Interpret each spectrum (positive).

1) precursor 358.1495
100.076 16
187.112 15 C13H15O+ (C3H9NO7 lost)
189.091 17 C12H13O2+ (C4H11NO6 lost)
203.107 20 C13H15O2+ (C3H9NO6 lost)
217.086 19 C13H13O3+ (C3H11NO5 lost)
231.102 37 C14H15O3+ (C2H9NO5 lost)
235.096 16
249.112 30 C14H17O4+ (C2H7NO4 lost)
259.097 34 C15H15O4+ (CH9NO4 lost)
259.133 20
263.091 18 C14H15O5+ (C2H9NO3 lost)
277.108 66 C15H17O5+ (CH7NO3 lost)
277.143 19
287.092 18 C16H15O5+ (H9NO3 lost)
287.128 17
295.118 58 C15H19O6+ (CH5NO2 lost)
305.102 56 C16H17O6+ (2 H2O + NH3 lost)
305.139 34
323.113 100 C16H19O7+ (H2O + NH3 lost)
323.149 35
341.123 60 C16H21O8+ (NH3 lost)
341.160 16
Call: Ion C16H24NO8+, likely [M+NH4]+ of C16H20O8; structure open. (p = 0.96). Elutes at 242 s.

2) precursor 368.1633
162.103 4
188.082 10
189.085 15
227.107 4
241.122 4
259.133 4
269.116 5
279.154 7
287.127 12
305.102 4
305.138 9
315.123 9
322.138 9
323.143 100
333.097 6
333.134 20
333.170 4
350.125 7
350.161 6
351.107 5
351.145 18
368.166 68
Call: Unknown. Elutes at 258 s.

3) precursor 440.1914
241.122 22
253.122 22
295.134 24 C19H19O3+ (C2H11NO6 lost)
299.129 24 C18H19O4+ (C3H11NO5 lost)
313.108 41 C18H17O5+ (C3H13NO4 lost)
313.145 31 C19H21O4+ (C2H9NO5 lost)
323.129 26 C20H19O4+ (CH11NO5 lost)
331.119 25 C18H19O6+ (C3H11NO3 lost)
341.102 33 C19H17O6+ (C2H13NO3 lost)
341.140 56 C20H21O5+ (CH9NO4 lost)
359.112 55
359.150 68 C20H23O6+ (CH7NO3 lost)
369.135 35 C21H21O6+ (H9NO3 lost)
377.119 52
377.166 34
387.106 43
387.146 65 C21H23O7+ (2 H2O + NH3 lost)
405.117 71
405.157 100 C21H25O8+ (H2O + NH3 lost)
422.139 27
423.128 50
423.178 55
Call: Ion C21H30NO9+, likely [M+NH4]+ of C21H26O9; structure open. (p = 0.92). Elutes at 253 s.

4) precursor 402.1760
215.106 21 C14H15O2+ (C4H13NO7 lost)
257.117 27 C16H17O3+ (C2H11NO6 lost)
259.133 18 C16H19O3+ (C2H9NO6 lost)
261.113 25 C15H17O4+ (C3H11NO5 lost)
275.128 28 C16H19O4+ (C2H9NO5 lost)
279.123 19 C15H19O5+ (C3H9NO4 lost)
285.113 24 C17H17O4+ (CH11NO5 lost)
289.107 20 C16H17O5+ (C2H11NO4 lost)
293.138 19
303.123 55 C17H19O5+ (CH9NO4 lost)
307.118 29 C16H19O6+ (C2H9NO3 lost)
321.097 22 C16H17O7+ (C2H11NO2 lost)
321.133 67 C17H21O6+ (CH7NO3 lost)
325.129 18 C16H21O7+ (C2H7NO2 lost)
331.118 36 C18H19O6+ (H9NO3 lost)
339.107 22
339.144 43 C17H23O7+ (CH5NO2 lost)
349.128 76 C18H21O7+ (2 H2O + NH3 lost)
349.166 18
367.101 25
367.139 100 C18H23O8+ (H2O + NH3 lost)
385.150 35 C18H25O9+ (NH3 lost)
Call: Ion C18H28NO9+, likely [M+NH4]+ of C18H24O9; structure open. (p = 0.98). Elutes at 257 s.

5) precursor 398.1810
229.123 23 C15H17O2+ (C4H11NO6 lost)
243.102 19
257.117 22 C16H17O3+ (C3H11NO5 lost)
271.097 23 C16H15O4+ (C3H13NO4 lost)
271.133 27 C17H19O3+ (C2H9NO5 lost)
289.108 28 C16H17O5+ (C3H11NO3 lost)
289.144 19 C17H21O4+ (C2H7NO4 lost)
299.092 20 C17H15O5+ (C2H13NO3 lost)
299.128 42 C18H19O4+ (CH9NO4 lost)
317.102 40 C17H17O6+ (C2H11NO2 lost)
317.139 57 C18H21O5+ (CH7NO3 lost)
327.123 31 C19H19O5+ (H9NO3 lost)
335.113 50 C17H19O7+ (C2H9NO lost)
335.149 31 C18H23O6+ (CH5NO2 lost)
345.097 32
345.134 59 C19H21O6+ (2 H2O + NH3 lost)
363.107 56
363.145 100 C19H23O7+ (H2O + NH3 lost)
380.130 28
381.117 47
381.156 64 C19H25O8+ (NH3 lost)
398.182 20 precursor
Call: Ion C19H28NO8+, likely [M+NH4]+ of C19H24O8; structure open. (p = 0.98). Elutes at 244 s.

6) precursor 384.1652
215.107 18 C14H15O2+ (C4H11NO6 lost)
229.122 18
241.122 14 C16H17O2+ (C2H9NO6 lost)
243.102 18 C15H15O3+ (C3H11NO5 lost)
257.118 33 C16H17O3+ (C2H9NO5 lost)
259.133 18 C16H19O3+ (C2H7NO5 lost)
261.113 16 C15H17O4+ (C3H9NO4 lost)
275.128 25 C16H19O4+ (C2H7NO4 lost)
285.113 36 C17H17O4+ (CH9NO4 lost)
285.149 16
303.123 63 C17H19O5+ (CH7NO3 lost)
303.159 18
313.107 16
321.134 48 C17H21O6+ (CH5NO2 lost)
331.118 58
331.155 26
349.128 100 C18H21O7+ (H2O + NH3 lost)
349.165 31
366.157 17 C18H24NO7+ (H2O lost)
367.139 81 C18H23O8+ (NH3 lost)
367.176 15
384.165 20 precursor
Call: The ion is C18H26NO8+. (p = 1.00). Elutes at 254 s.

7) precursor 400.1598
215.107 18 C14H15O2+ (C4H11NO7 lost)
227.107 18 C15H15O2+ (C3H11NO7 lost)
229.122 20 C15H17O2+ (C3H9NO7 lost)
231.102 19 C14H15O3+ (C4H11NO6 lost)
245.117 23 C15H17O3+ (C3H9NO6 lost)
255.101 19 C16H15O3+ (C2H11NO6 lost)
257.118 19 C16H17O3+ (C2H9NO6 lost)
273.112 36 C16H17O4+ (C2H9NO5 lost)
291.123 27 C16H19O5+ (C2H7NO4 lost)
301.107 45 C17H17O5+ (CH9NO4 lost)
301.144 33
319.118 68 C17H19O6+ (CH7NO3 lost)
319.155 26
323.113 19 C16H19O7+ (C2H7NO2 lost)
329.102 23 C18H17O6+ (H9NO3 lost)
329.139 26
337.129 51 C17H21O7+ (CH5NO2 lost)
347.113 62 C18H19O7+ (2 H2O + NH3 lost)
347.150 44
365.123 100 C18H21O8+ (H2O + NH3 lost)
365.161 40
383.134 58
Call: Ion C18H26NO9+, likely [M+NH4]+ of C18H22O9; structure open. (p = 0.99). Elutes at 245 s.

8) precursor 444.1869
257.118 26
285.112 25 C17H17O4+ (C3H13NO6 lost)
299.128 36 C18H19O4+ (C2H11NO6 lost)
301.144 21 C18H21O4+ (C2H9NO6 lost)
303.123 21 C17H19O5+ (C3H11NO5 lost)
317.102 21
317.139 40 C18H21O5+ (C2H9NO5 lost)
327.123 36 C19H19O5+ (CH11NO5 lost)
331.118 24
345.134 74 C19H21O6+ (CH9NO4 lost)
349.128 25 C18H21O7+ (C2H9NO3 lost)
363.106 36
363.144 73 C19H23O7+ (CH7NO3 lost)
373.128 51 C20H21O7+ (H9NO3 lost)
381.110 30
381.161 30
391.100 26
391.139 88 C20H23O8+ (2 H2O + NH3 lost)
409.109 31
409.150 100 C20H25O9+ (H2O + NH3 lost)
427.167 32
444.186 25 precursor
Call: Ion C20H30NO10+, likely [M+NH4]+ of C20H26O10; structure open. (p = 0.97). Elutes at 246 s.

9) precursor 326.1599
95.086 39 C7H11+
114.092 18 C6H12NO+
119.086 16 C9H11+
131.118 19
133.101 14
161.096 23 C11H13O+ (C5H11NO5 lost)
175.112 32 C12H15O+ (C4H9NO5 lost)
202.122 17
203.107 35 C13H15O2+ (C3H9NO4 lost)
245.117 21 C15H17O3+ (CH7NO3 lost)
248.128 26 C14H18NO3+ (C2H6O3 lost)
262.111 16
263.129 24 C15H19O4+ (CH5NO2 lost)
266.139 15 C14H20NO4+ (C2H4O2 lost)
273.113 19 C16H17O4+ (2 H2O + NH3 lost)
280.120 17 C14H18NO5+ (C2H6O lost)
280.155 48 C15H22NO4+ (CH2O2 lost)
291.124 45 C16H19O5+ (H2O + NH3 lost)
308.115 33
308.151 31 C16H22NO5+ (H2O lost)
309.135 50 C16H21O6+ (NH3 lost)
326.161 100 precursor
Call: The ion is C16H24NO6+. (p = 1.00). Elutes at 255 s.

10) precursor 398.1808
229.122 18
243.101 15
253.122 17 C17H17O2+ (C2H11NO6 lost)
257.117 20 C16H17O3+ (C3H11NO5 lost)
271.133 29 C17H19O3+ (C2H9NO5 lost)
285.112 14 C17H17O4+ (C2H11NO4 lost)
289.107 15 C16H17O5+ (C3H11NO3 lost)
289.143 19 C17H21O4+ (C2H7NO4 lost)
299.128 39 C18H19O4+ (CH9NO4 lost)
303.123 14 C17H19O5+ (C2H9NO3 lost)
317.102 26 C17H17O6+ (C2H11NO2 lost)
317.139 59 C18H21O5+ (CH7NO3 lost)
327.123 25 C19H19O5+ (H9NO3 lost)
335.112 28
335.150 35 C18H23O6+ (CH5NO2 lost)
345.097 16
345.134 63 C19H21O6+ (2 H2O + NH3 lost)
363.106 36
363.144 100 C19H23O7+ (H2O + NH3 lost)
381.116 24
381.155 64 C19H25O8+ (NH3 lost)
398.184 22 precursor
Call: Ion C19H28NO8+, likely [M+NH4]+ of C19H24O8; structure open. (p = 0.99). Elutes at 262 s.

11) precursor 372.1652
203.107 16 C13H15O2+ (C4H11NO6 lost)
217.122 15 C14H17O2+ (C3H9NO6 lost)
227.107 15 C15H15O2+ (C2H11NO6 lost)
229.122 14 C15H17O2+ (C2H9NO6 lost)
231.102 20 C14H15O3+ (C3H11NO5 lost)
245.117 36 C15H17O3+ (C2H9NO5 lost)
247.133 16 C15H19O3+ (C2H7NO5 lost)
249.113 17 C14H17O4+ (C3H9NO4 lost)
263.128 25 C15H19O4+ (C2H7NO4 lost)
273.112 45 C16H17O4+ (CH9NO4 lost)
277.107 18 C15H17O5+ (C2H9NO3 lost)
291.123 65 C16H19O5+ (CH7NO3 lost)
295.117 15
301.107 21 C17H17O5+ (H9NO3 lost)
301.143 15
309.133 45 C16H21O6+ (CH5NO2 lost)
319.118 58
319.154 25
337.091 14
337.128 100 C17H21O7+ (H2O + NH3 lost)
337.165 21
355.138 53
Call: Ion C17H26NO8+, likely [M+NH4]+ of C17H22O8; structure open. (p = 0.97). Elutes at 254 s.

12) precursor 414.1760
241.122 16 C16H17O2+ (C3H11NO7 lost)
243.138 16 C16H19O2+ (C3H9NO7 lost)
269.117 20 C17H17O3+ (C2H11NO6 lost)
273.113 19 C16H17O4+ (C3H11NO5 lost)
287.128 30 C17H19O4+ (C2H9NO5 lost)
297.113 18 C18H17O4+ (CH11NO5 lost)
301.108 15 C17H17O5+ (C2H11NO4 lost)
305.139 20 C17H21O5+ (C2H7NO4 lost)
315.123 47 C18H19O5+ (CH9NO4 lost)
319.118 20 C17H19O6+ (C2H9NO3 lost)
333.097 18
333.134 60 C18H21O6+ (CH7NO3 lost)
337.129 15 C17H21O7+ (C2H7NO2 lost)
343.118 30 C19H19O6+ (H9NO3 lost)
351.107 17
351.145 36 C18H23O7+ (CH5NO2 lost)
361.129 64 C19H21O7+ (2 H2O + NH3 lost)
361.166 17
379.100 23
379.139 100 C19H23O8+ (H2O + NH3 lost)
397.152 49 C19H25O9+ (NH3 lost)
414.178 22 precursor
Call: Ion C19H28NO9+, likely [M+NH4]+ of C19H24O9; structure open. (p = 0.98). Elutes at 249 s.

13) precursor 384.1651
215.107 19 C14H15O2+ (C4H11NO6 lost)
229.122 17
241.123 14 C16H17O2+ (C2H9NO6 lost)
243.102 14 C15H15O3+ (C3H11NO5 lost)
257.118 27 C16H17O3+ (C2H9NO5 lost)
259.133 14 C16H19O3+ (C2H7NO5 lost)
261.113 14 C15H17O4+ (C3H9NO4 lost)
275.128 26 C16H19O4+ (C2H7NO4 lost)
285.113 28 C17H17O4+ (CH9NO4 lost)
285.149 16
289.108 16 C16H17O5+ (C2H9NO3 lost)
303.123 62 C17H19O5+ (CH7NO3 lost)
303.159 17
313.107 16 C18H17O5+ (H9NO3 lost)
321.134 42 C17H21O6+ (CH5NO2 lost)
331.118 54 C18H19O6+ (2 H2O + NH3 lost)
331.155 29
349.129 100 C18H21O7+ (H2O + NH3 lost)
349.166 28
367.140 72 C18H23O8+ (NH3 lost)
367.177 14
384.170 21 precursor
Call: Ion C18H26NO8+, likely [M+NH4]+ of C18H22O8; structure open. (p = 0.97). Elutes at 260 s.

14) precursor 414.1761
227.107 18 C15H15O2+ (C4H13NO7 lost)
229.122 17
269.118 24 C17H17O3+ (C2H11NO6 lost)
271.133 19 C17H19O3+ (C2H9NO6 lost)
273.113 27 C16H17O4+ (C3H11NO5 lost)
287.128 34 C17H19O4+ (C2H9NO5 lost)
297.113 25 C18H17O4+ (CH11NO5 lost)
305.139 18 C17H21O5+ (C2H7NO4 lost)
315.123 50 C18H19O5+ (CH9NO4 lost)
319.118 18 C17H19O6+ (C2H9NO3 lost)
333.097 25
333.134 72 C18H21O6+ (CH7NO3 lost)
343.118 31 C19H19O6+ (H9NO3 lost)
351.107 23
351.144 42 C18H23O7+ (CH5NO2 lost)
361.091 18
361.129 77 C19H21O7+ (2 H2O + NH3 lost)
379.101 31
379.139 100 C19H23O8+ (H2O + NH3 lost)
397.111 17
397.152 50
414.177 19 precursor
Call: Ion C19H28NO9+, likely [M+NH4]+ of C19H24O9; structure open. (p = 0.98). Elutes at 243 s.

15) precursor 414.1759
227.107 20 C15H15O2+ (C4H13NO7 lost)
241.123 18 C16H17O2+ (C3H11NO7 lost)
269.117 22 C17H17O3+ (C2H11NO6 lost)
271.133 20 C17H19O3+ (C2H9NO6 lost)
273.113 22 C16H17O4+ (C3H11NO5 lost)
287.128 36 C17H19O4+ (C2H9NO5 lost)
297.112 22 C18H17O4+ (CH11NO5 lost)
301.107 19 C17H17O5+ (C2H11NO4 lost)
305.138 20 C17H21O5+ (C2H7NO4 lost)
315.123 56 C18H19O5+ (CH9NO4 lost)
319.118 22 C17H19O6+ (C2H9NO3 lost)
333.097 21
333.134 71 C18H21O6+ (CH7NO3 lost)
343.118 29
351.107 19
351.144 40 C18H23O7+ (CH5NO2 lost)
361.128 72 C19H21O7+ (2 H2O + NH3 lost)
361.166 22
379.100 26
379.139 100 C19H23O8+ (H2O + NH3 lost)
379.177 19
397.151 53 C19H25O9+ (NH3 lost)
Call: Ion C19H28NO9+, likely [M+NH4]+ of C19H24O9; structure open. (p = 0.99). Elutes at 255 s.

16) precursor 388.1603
215.107 19 C14H15O2+ (C3H11NO7 lost)
219.101 23
233.117 20 C14H17O3+ (C3H9NO6 lost)
243.102 21 C15H15O3+ (C2H11NO6 lost)
247.097 24 C14H15O4+ (C3H11NO5 lost)
261.113 42 C15H17O4+ (C2H9NO5 lost)
265.108 21 C14H17O5+ (C3H9NO4 lost)
279.123 30 C15H19O5+ (C2H7NO4 lost)
289.107 47 C16H17O5+ (CH9NO4 lost)
289.143 28
293.102 26 C15H17O6+ (C2H9NO3 lost)
307.118 79 C16H19O6+ (CH7NO3 lost)
307.154 24
311.113 23 C15H19O7+ (C2H7NO2 lost)
317.102 25
317.139 26
325.128 62
335.112 65
335.149 39
353.123 100 C17H21O8+ (H2O + NH3 lost)
353.161 32
371.131 32
Call: Ion C17H26NO9+, likely [M+NH4]+ of C17H22O9; structure open. Class: Prenol lipids. (p = 0.98). Elutes at 249 s.

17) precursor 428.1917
241.122 25
273.112 29
283.133 35 C18H19O3+ (C2H11NO6 lost)
287.128 31 C17H19O4+ (C3H11NO5 lost)
301.107 37 C17H17O5+ (C3H13NO4 lost)
301.144 39 C18H21O4+ (C2H9NO5 lost)
311.128 31 C19H19O4+ (CH11NO5 lost)
315.123 24 C18H19O5+ (C2H11NO4 lost)
319.118 29 C17H19O6+ (C3H11NO3 lost)
329.102 30 C18H17O6+ (C2H13NO3 lost)
329.139 69 C19H21O5+ (CH9NO4 lost)
347.112 64
347.150 75 C19H23O6+ (CH7NO3 lost)
357.134 45 C20H21O6+ (H9NO3 lost)
365.123 44
365.160 34 C19H25O7+ (CH5NO2 lost)
375.106 46
375.144 87 C20H23O7+ (2 H2O + NH3 lost)
393.117 85
393.155 100 C20H25O8+ (H2O + NH3 lost)
411.127 40
411.175 45
Call: Ion C20H30NO9+, likely [M+NH4]+ of C20H26O9; structure open. (p = 0.98). Elutes at 264 s.

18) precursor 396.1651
100.076 65
227.107 22 C15H15O2+ (C4H11NO6 lost)
230.186 46
241.123 22 C16H17O2+ (C3H9NO6 lost)
269.118 23 C17H17O3+ (C2H9NO5 lost)
271.133 22 C17H19O3+ (C2H7NO5 lost)
287.128 25 C17H19O4+ (C2H7NO4 lost)
297.113 31 C18H17O4+ (CH9NO4 lost)
297.149 21
315.123 50 C18H19O5+ (CH7NO3 lost)
315.159 23
333.134 52 C18H21O6+ (CH5NO2 lost)
343.118 45 C19H19O6+ (2 H2O + NH3 lost)
343.155 30
360.147 22
361.128 96 C19H21O7+ (H2O + NH3 lost)
361.166 40
378.118 21
378.158 47
379.140 100 C19H23O8+ (NH3 lost)
379.177 23
396.162 47 precursor
Call: The ion is C19H26NO8+. (p = 0.99). Elutes at 256 s.

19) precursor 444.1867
257.117 21
271.134 23 C17H19O3+ (C3H11NO7 lost)
285.112 18 C17H17O4+ (C3H13NO6 lost)
299.129 33 C18H19O4+ (C2H11NO6 lost)
301.144 19 C18H21O4+ (C2H9NO6 lost)
303.123 29 C17H19O5+ (C3H11NO5 lost)
317.102 19 C17H17O6+ (C3H13NO4 lost)
317.139 41 C18H21O5+ (C2H9NO5 lost)
327.123 31 C19H19O5+ (CH11NO5 lost)
331.118 30 C18H19O6+ (C2H11NO4 lost)
335.112 18
345.133 66 C19H21O6+ (CH9NO4 lost)
349.128 26
363.106 24
363.144 83 C19H23O7+ (CH7NO3 lost)
367.139 19 C18H23O8+ (C2H7NO2 lost)
373.128 48 C20H21O7+ (H9NO3 lost)
381.156 39 C19H25O8+ (CH5NO2 lost)
391.138 96
409.110 20
409.151 100 C20H25O9+ (H2O + NH3 lost)
427.164 31
Call: Ion C20H30NO10+, likely [M+NH4]+ of C20H26O10; structure open. (p = 0.97). Elutes at 265 s.

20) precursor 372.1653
203.107 18 C13H15O2+ (C4H11NO6 lost)
217.122 16 C14H17O2+ (C3H9NO6 lost)
227.107 16 C15H15O2+ (C2H11NO6 lost)
229.122 16
231.102 20 C14H15O3+ (C3H11NO5 lost)
245.118 31 C15H17O3+ (C2H9NO5 lost)
247.133 15 C15H19O3+ (C2H7NO5 lost)
249.112 14 C14H17O4+ (C3H9NO4 lost)
263.128 22 C15H19O4+ (C2H7NO4 lost)
273.113 40 C16H17O4+ (CH9NO4 lost)
277.107 17 C15H17O5+ (C2H9NO3 lost)
291.087 15 C15H15O6+ (C2H11NO2 lost)
291.123 66 C16H19O5+ (CH7NO3 lost)
301.108 24 C17H17O5+ (H9NO3 lost)
309.097 15 C15H17O7+ (C2H9NO lost)
309.134 43 C16H21O6+ (CH5NO2 lost)
319.118 68 C17H19O6+ (2 H2O + NH3 lost)
319.155 24
337.091 17
337.129 100 C17H21O7+ (H2O + NH3 lost)
337.165 19
355.140 50 C17H23O8+ (NH3 lost)
Call: Ion C17H26NO8+, likely [M+NH4]+ of C17H22O8; structure open. (p = 0.97). Elutes at 248 s.

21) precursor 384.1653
215.107 20 C14H15O2+ (C4H11NO6 lost)
229.122 16 C15H17O2+ (C3H9NO6 lost)
241.123 15 C16H17O2+ (C2H9NO6 lost)
243.103 15 C15H15O3+ (C3H11NO5 lost)
257.117 26 C16H17O3+ (C2H9NO5 lost)
259.133 18 C16H19O3+ (C2H7NO5 lost)
261.113 14 C15H17O4+ (C3H9NO4 lost)
275.128 21 C16H19O4+ (C2H7NO4 lost)
285.113 34 C17H17O4+ (CH9NO4 lost)
285.149 15
289.108 14 C16H17O5+ (C2H9NO3 lost)
303.123 58 C17H19O5+ (CH7NO3 lost)
313.107 15
321.134 42 C17H21O6+ (CH5NO2 lost)
331.118 51 C18H19O6+ (2 H2O + NH3 lost)
331.154 20
349.091 15
349.129 100 C18H21O7+ (H2O + NH3 lost)
349.165 20
366.158 16
367.138 75
384.167 22 precursor
Call: Ion C18H26NO8+, likely [M+NH4]+ of C18H22O8; structure open. (p = 0.97). Elutes at 242 s.

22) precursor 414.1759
227.107 15 C15H15O2+ (C4H13NO7 lost)
241.123 18 C16H17O2+ (C3H11NO7 lost)
269.118 21 C17H17O3+ (C2H11NO6 lost)
273.112 23 C16H17O4+ (C3H11NO5 lost)
287.128 39 C17H19O4+ (C2H9NO5 lost)
297.113 18 C18H17O4+ (CH11NO5 lost)
301.108 18 C17H17O5+ (C2H11NO4 lost)
305.139 20 C17H21O5+ (C2H7NO4 lost)
315.123 46 C18H19O5+ (CH9NO4 lost)
315.159 19
319.118 20 C17H19O6+ (C2H9NO3 lost)
333.097 16
333.134 62 C18H21O6+ (CH7NO3 lost)
337.128 18 C17H21O7+ (C2H7NO2 lost)
343.118 31 C19H19O6+ (H9NO3 lost)
351.144 43 C18H23O7+ (CH5NO2 lost)
361.128 65 C19H21O7+ (2 H2O + NH3 lost)
361.166 24
379.101 19
379.139 100 C19H23O8+ (H2O + NH3 lost)
379.177 17
397.150 47 C19H25O9+ (NH3 lost)
Call: Ion C19H28NO9+, likely [M+NH4]+ of C19H24O9; structure open. (p = 0.99). Elutes at 263 s.

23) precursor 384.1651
213.127 15 C15H17O+ (C3H9NO7 lost)
215.107 19 C14H15O2+ (C4H11NO6 lost)
229.122 19 C15H17O2+ (C3H9NO6 lost)
241.123 17 C16H17O2+ (C2H9NO6 lost)
243.102 19 C15H15O3+ (C3H11NO5 lost)
257.117 30 C16H17O3+ (C2H9NO5 lost)
259.134 16 C16H19O3+ (C2H7NO5 lost)
261.112 15 C15H17O4+ (C3H9NO4 lost)
275.128 25 C16H19O4+ (C2H7NO4 lost)
285.112 32 C17H17O4+ (CH9NO4 lost)
285.149 16
289.107 16 C16H17O5+ (C2H9NO3 lost)
303.123 61 C17H19O5+ (CH7NO3 lost)
303.159 15
321.134 47 C17H21O6+ (CH5NO2 lost)
331.118 56 C18H19O6+ (2 H2O + NH3 lost)
331.155 25
349.129 100 C18H21O7+ (H2O + NH3 lost)
349.166 26
366.158 17
367.139 74 C18H23O8+ (NH3 lost)
384.166 23 precursor
Call: The ion is C18H26NO8+. (p = 1.00). Elutes at 248 s.

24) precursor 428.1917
273.113 26
283.133 34 C18H19O3+ (C2H11NO6 lost)
287.128 25 C17H19O4+ (C3H11NO5 lost)
301.108 42 C17H17O5+ (C3H13NO4 lost)
301.144 37 C18H21O4+ (C2H9NO5 lost)
311.128 32 C19H19O4+ (CH11NO5 lost)
315.124 28 C18H19O5+ (C2H11NO4 lost)
319.118 28 C17H19O6+ (C3H11NO3 lost)
329.102 34
329.139 62 C19H21O5+ (CH9NO4 lost)
333.134 25 C18H21O6+ (C2H9NO3 lost)
347.113 63 C18H19O7+ (C2H11NO2 lost)
347.150 73 C19H23O6+ (CH7NO3 lost)
357.134 44 C20H21O6+ (H9NO3 lost)
365.123 44
365.160 39 C19H25O7+ (CH5NO2 lost)
375.107 47
375.145 80 C20H23O7+ (2 H2O + NH3 lost)
393.117 85
393.156 100 C20H25O8+ (H2O + NH3 lost)
411.128 42
411.177 42
Call: Ion C20H30NO9+, likely [M+NH4]+ of C20H26O9; structure open. (p = 0.97). Elutes at 258 s.

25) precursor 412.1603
215.107 17 C14H15O2+ (C5H11NO7 lost)
241.122 21
243.101 20
257.118 18 C16H17O3+ (C3H9NO6 lost)
285.112 34 C17H17O4+ (C2H9NO5 lost)
287.128 19 C17H19O4+ (C2H7NO5 lost)
289.108 18 C16H17O5+ (C3H9NO4 lost)
303.123 29 C17H19O5+ (C2H7NO4 lost)
313.107 39 C18H17O5+ (CH9NO4 lost)
313.144 29
331.118 59 C18H19O6+ (CH7NO3 lost)
331.155 25
341.139 19
349.128 56
359.113 52 C19H19O7+ (2 H2O + NH3 lost)
359.150 39
377.123 100 C19H21O8+ (H2O + NH3 lost)
377.162 46
394.149 28
395.135 68 C19H23O9+ (NH3 lost)
395.173 23
412.162 27 precursor
Call: Ion C19H26NO9+, likely [M+NH4]+ of C19H22O9; structure open. (p = 0.91). Elutes at 246 s.

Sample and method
Source given for the study: environmental samples
Instrument: Q Exactive
Preparation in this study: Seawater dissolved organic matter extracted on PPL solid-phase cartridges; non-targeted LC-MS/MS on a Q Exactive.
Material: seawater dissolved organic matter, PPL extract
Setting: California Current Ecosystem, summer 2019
Extract: PPL solid-phase extraction
Project: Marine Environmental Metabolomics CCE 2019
